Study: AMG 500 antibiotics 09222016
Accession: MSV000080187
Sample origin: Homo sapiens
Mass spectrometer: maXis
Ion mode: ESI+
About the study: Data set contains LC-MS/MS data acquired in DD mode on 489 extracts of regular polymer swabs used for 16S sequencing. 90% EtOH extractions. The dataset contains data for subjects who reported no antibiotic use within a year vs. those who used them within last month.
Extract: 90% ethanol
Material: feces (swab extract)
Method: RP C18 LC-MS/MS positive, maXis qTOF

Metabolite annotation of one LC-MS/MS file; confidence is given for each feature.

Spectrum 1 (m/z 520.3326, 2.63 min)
87.0435 | 9 = C4H7O2+
89.0589 | 75 = C4H9O2+
103.0376 | 8
133.0852 | 100 = C6H13O3+
177.1116 | 62 = C8H17O4+
221.1381 | 14 = C10H21O5+
265.1654 | 7
503.3058 | 91 = C22H47O12+ (NH3 lost)
504.3087 | 17
520.3316 | 23 = C22H50NO12+ (precursor)
Call: Tentative: undecaethylene glycol (C22H46O12, [M+NH4]+), OCCOCCOCCOCCOCCOCCOCCOCCOCCOCCOCCO, or a close isomer. Class: Organooxygen compounds.

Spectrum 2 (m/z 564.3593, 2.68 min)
87.0427 | 13
89.0589 | 79 = C4H9O2+
103.0385 | 12
133.0856 | 94 = C6H13O3+
177.1122 | 65 = C8H17O4+
178.1158 | 9
221.1396 | 13 = C13H19NO2+•
547.3315 | 100 = C24H51O13+ (NH3 lost)
548.3353 | 12
564.3588 | 36 = C24H54NO13+ (precursor)
Call: Level 3: C24H50O13 | [M+NH4]+ | dodecaethylene glycol or isomer | OCCOCCOCCOCCOCCOCCOCCOCCOCCOCCOCCOCCO. Belongs to Organic oxygen compounds / Organooxygen compounds.

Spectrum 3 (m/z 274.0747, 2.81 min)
124.0752 | 18 = C7H10NO+ (C4H6O4S lost)
125.0591 | 16 = C7H9O2+ (C4H7NO3S lost)
150.0371 | 11 = C8H8NS+ (C3H8O5 lost)
152.0530 | 10 = C8H10NS+ (C3H6O5 lost)
153.0543 | 87 = C8H9O3+ (C3H7NO2S lost)
196.0425 | 48 = C9H10NO2S+ (C2H6O3 lost)
228.0691 | 10 = C10H14NO3S+ (CH2O2 lost)
239.1655 | 10
242.0478 | 100 = C10H12NO4S+ (CH4O lost)
274.0740 | 24 = C11H16NO5S+ (precursor)
Call: Ion C11H16NO5S+, likely [M+H]+ of C11H15NO5S; structure open. Likely class: Carboxylic acids and derivatives. Confidence 0.93.

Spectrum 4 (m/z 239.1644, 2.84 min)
81.0701 | 16 = C6H9+ (C8H14O3 lost)
85.0627 | 12
95.0845 | 12 = C7H11+ (C7H12O3 lost)
105.0693 | 9 = C8H9+ (C6H14O3 lost)
109.1012 | 11 = C8H13+ (C6H10O3 lost)
127.0383 | 35 = C6H7O3+ (C8H16 lost)
161.1319 | 51 = C12H17+ (C2H6O3 lost)
179.1384 | 9
221.1587 | 15
239.1645 | 100 = C14H23O3+ (precursor)
Call: The ion is C14H23O3+. Confidence 0.96.
Possible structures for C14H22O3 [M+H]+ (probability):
  CC(=O)OCC12CC=C(C)C(C(C)OC1)C2C 19%
  CC(=O)OCC12COC(C)C(C1)C(C)=CC2C 4%
  none of these 77%

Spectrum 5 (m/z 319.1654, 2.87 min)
134.0603 | 28 = C8H8NO+ (C9H15NO3 lost)
148.0755 | 100 = C9H10NO+ (C8H13NO3 lost)
166.0858 | 99 = C9H12NO2+ (C8H11NO2 lost)
194.0806 | 86 = C10H12NO3+ (C7H11NO lost)
229.1336 | 32 = C14H17N2O+ (C3H6O3 lost)
257.1288 | 18
273.1597 | 27 = C16H21N2O2+ (CH2O2 lost)
289.1534 | 16 = C16H21N2O3+ (CH2O lost)
291.1704 | 17
301.1551 | 32
Call: Ion C17H23N2O4+, likely [M+H]+ of C17H22N2O4; structure open. Confidence 0.92.
